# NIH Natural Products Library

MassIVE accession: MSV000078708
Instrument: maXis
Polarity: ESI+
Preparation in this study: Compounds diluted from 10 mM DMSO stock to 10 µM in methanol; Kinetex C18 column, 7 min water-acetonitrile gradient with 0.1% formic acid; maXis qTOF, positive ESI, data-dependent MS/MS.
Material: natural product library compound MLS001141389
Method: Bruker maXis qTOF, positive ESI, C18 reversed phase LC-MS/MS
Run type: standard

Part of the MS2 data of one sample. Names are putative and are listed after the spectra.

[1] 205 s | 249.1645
strong (>30%): 190.090 [C8H16NO2S+ (loss of C3H9N)] 147.084 [C7H15OS+] 100.113 [C6H14N+] 98.099 [C6H12N+] 164.110 [C7H18NOS+ (loss of C4H7NO)]
medium (5-30%): 191.090 103.059 [C5H11S+] 126.092 [C7H12NO+] 149.087 129.072 [C10H9+] 157.134 [C8H17N2O+ (loss of C3H8OS)] 101.114 100.088 104.063 165.111 143.118 [C7H15N2O+] 146.838 111.116 114.049 181.919 99.101 178.070 105.036 185.169 115.056 135.905 101.946 148.084
[2] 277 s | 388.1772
strong (>30%): 142.086 [C7H12NO2+] 128.071 [C6H10NO2+ (*N1CCC(C(=O)O)CC1)] 203.071 [C12H11O3+] 231.103 [C14H15O3+ (*COc1cc(C)cc2oc(=O)cc(CCC)c12)]
medium (5-30%): 388.176 [precursor] 203.108 [C13H15O2+ (*c1cc(C)cc2oc(=O)cc(CCC)c12)] 170.082 [C8H12NO3+ (*CC(=O)N1CCC(C(=O)O)CC1)] 175.076 [C11H11O2+] 126.092 [C7H12NO+] 259.098 [C15H15O4+ (*C(=O)COc1cc(C)cc2oc(=O)cc(CCC)c12)] 204.075 190.063 112.075 [C6H10NO+] 161.060 [C10H9O2+] 143.090 219.101 [C13H15O3+ (*Oc1cc(C)cc2oc(=O)cc(CCC)c12)] 130.088 [C6H12NO2+ (*N1CCC(C(=O)O)CC1)] 114.055 [C5H8NO2+] 189.054 [C11H9O3+] 175.110 [C12H15O+] 189.092 [C12H13O2+] 129.071 [C10H9+] 99.045 [C5H7O2+] 233.109 147.080 [C10H11O+] 156.067 [C7H10NO3+ (*C(=O)N1CCC(C(=O)O)CC1)] 191.069 232.108
[3] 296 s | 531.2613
strong (>30%): 271.087 [C18H11N2O+] 289.098 [C18H13N2O2+]
medium (5-30%): 272.091 290.102
weak (<5%): 317.094 [C19H13N2O3+] 273.091 215.176
[4] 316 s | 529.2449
strong (>30%): 260.071 [C17H10NO2+] 382.155 [C24H20N3O2+] 287.081 400.167 315.076 383.163
medium (5-30%): 333.086 [C19H13N2O4+] 288.084 305.094 271.084 401.167 [C28H21N2O+] 232.075 [C16H10NO+] 261.074 272.092 [C15H14NO4+] 299.089 [C17H15O5+] 306.092 [C22H12NO+] 247.068 128.929 316.082 262.078 300.086 [C16H14NO5+] 289.092 [C13H13N4O4+] 233.077 334.082 [C18H12N3O4+] 102.087 289.285 332.119
weak (<5%): 270.093 [C19H12NO+]
[5] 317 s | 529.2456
strong (>30%): 287.083 [C18H11N2O2+] 382.156 260.072 [C17H10NO2+] 315.078 [C19H11N2O3+] 400.167
medium (5-30%): 333.089 [C19H13N2O4+] 288.086 232.076 [C16H10NO+] 305.094 383.159 261.074 401.170 271.089 [C18H11N2O+] 299.083 [C19H11N2O2+] 316.079 306.096 334.091
weak (<5%): 247.062 233.081 289.083 [C14H13N2O5+] 511.233 [C30H31N4O4+ (loss of H2O)] 272.091 337.133 204.084 273.101 300.085 512.241 262.078
[6] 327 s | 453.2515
strong (>30%): 284.142 [C16H18N3O2+]
medium (5-30%): 312.136 241.099 285.144 215.120 [C13H15N2O+] 174.093 [C11H12NO+] 198.092 [C13H12NO+] 313.138
weak (<5%): 213.103 242.102 243.114 269.093 241.134 214.108 286.147 216.122
[7] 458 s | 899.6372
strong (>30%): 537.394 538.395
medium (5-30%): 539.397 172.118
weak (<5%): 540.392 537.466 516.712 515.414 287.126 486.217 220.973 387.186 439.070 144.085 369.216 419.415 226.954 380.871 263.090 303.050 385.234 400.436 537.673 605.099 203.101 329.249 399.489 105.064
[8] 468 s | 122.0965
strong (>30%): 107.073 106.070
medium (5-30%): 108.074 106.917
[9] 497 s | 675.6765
strong (>30%): 338.342 [C22H44NO+] 321.315 [C22H41O+]
medium (5-30%): 303.305 339.346 184.171 [C11H22NO+] 135.115 [C10H15+] 111.114 304.311 121.103 [C9H13+] 114.091 [C6H12NO+] 322.322 205.196 [C15H25+] 226.216 [C14H28NO+] 109.101 [C8H13+] 149.134 [C11H17+] 254.244 125.095 [C8H13O+] 163.147 [C12H19+] 156.138 [C9H18NO+] 137.133 [C10H17+] 240.235 [C15H30NO+] 95.085 [C7H11+] 125.131 [C9H17+] 123.117 [C9H15+] 139.114 [C9H15O+]
weak (<5%): 181.156 233.226 170.153 [C10H20NO+]
[10] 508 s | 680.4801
strong (>30%): 495.267 [C30H40O4P+] 551.329 [C34H48O4P+] 439.206 [C26H32O4P+] 607.396 [C38H56O4P+ (loss of C4H11N)] 496.270 383.142 [C22H24O4P+]
medium (5-30%): 663.454 [C42H64O4P+ (loss of NH3)] 440.201 [C25H31NO4P+] 608.396 552.329 [C33H47NO4P+] 609.404 [C38H58O4P+ (loss of C4H9N)] 384.141 [C21H23NO4P+] 327.070 415.040 423.398 [C31H51+] 594.837 163.971 670.475 677.476 381.137 496.035 677.641 406.147 428.883 441.205 507.905 514.199 646.436 [C41H61NO3P+ (loss of CH6O)]
[11] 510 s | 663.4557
strong (>30%): 495.268 [C30H40O4P+] 439.204 [C26H32O4P+] 551.331 [C34H48O4P+] 661.467 496.272 383.144 [C22H24O4P+] 327.082
medium (5-30%): 384.150 225.078 552.339 601.446 607.396 [C38H56O4P+ (loss of C4H8)] 226.086 440.209 179.072 328.086 207.064 608.395 189.051 602.450 147.119 [C11H15+] 663.458 [precursor] 489.321 385.141 497.275 549.342 553.331 550.354
[12] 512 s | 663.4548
strong (>30%): 495.271 [C30H40O4P+] 439.204 [C26H32O4P+] 551.328 [C34H48O4P+] 383.142 [C22H24O4P+] 496.264 552.334 661.464
medium (5-30%): 327.078 607.388 [C38H56O4P+ (loss of C4H8)] 440.210 225.077 207.070 307.111 308.118 328.091 497.277 [C30H42O4P+] 608.396 384.149 363.175 385.144 441.227 441.211 129.047 420.668 285.349 390.197 550.339 496.431

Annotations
1 (249.1645): C11H24N2O2S, [M+H]+: CC(C)NC(=O)NCCCCCCS(C)=O or an isomer (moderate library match). Class: Organic acids and derivatives / Organic carbonic acids and derivatives.
2 (388.1772): [M+H]+ of C21H25NO6; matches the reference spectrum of CCCc1cc(=O)oc2cc(C)cc(OCC(=O)N3CCC(C(=O)O)CC3)c12. Class: Phenylpropanoids and polyketides > Coumarins and derivatives.
3 (531.2613): Ion formula probably C30H35N4O5+. This ion alone may not settle the call.
4 (529.2449): Ion C30H33N4O5+, likely [M+H]+ of C30H32N4O5; structure open. (p = 0.92)
5 (529.2456): Ion C30H33N4O5+, likely [M+H]+ of C30H32N4O5; structure open. Class: Harmala alkaloids. (p = 0.94)
6 (453.2515): Ion formula C25H33N4O4+; adduct and structure open. Class: Carboxylic acids and derivatives. (p = 0.98)
7 (899.6372): Unassigned.
8 (122.0965): Ion C8H12N+, likely [M+H]+ of C8H11N; structure open. (p = 0.99).
Chance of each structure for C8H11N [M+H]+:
  N,N-Dimethylaniline, CN(C)c1ccccc1 48%
  none of these 52%
9 (675.6765): Ion formula C44H87N2O2+; adduct and structure open. Class: Fatty Acyls.
10 (680.4801): Ion formula C42H67NO4P+; adduct and structure open. Class: Organic phosphoric acids and derivatives. (p = 0.94)
11 (663.4557): Ion formula probably C42H64O4P+. (p = 0.89)
12 (663.4548): C42H63O4P, [M+H]+: Tris(2,4-di-tert-butylphenyl)phosphate or an isomer (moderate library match). c1cc(OP(=O)(Oc2ccc(C(C)(C)C)cc2C(C)(C)C)Oc2ccc(C(C)(C)C)cc2C(C)(C)C)c(C(C)(C)C)cc1C(C)(C)C Co-elutes with 10, which gives this ion as a fragment: possibly formed in the source.
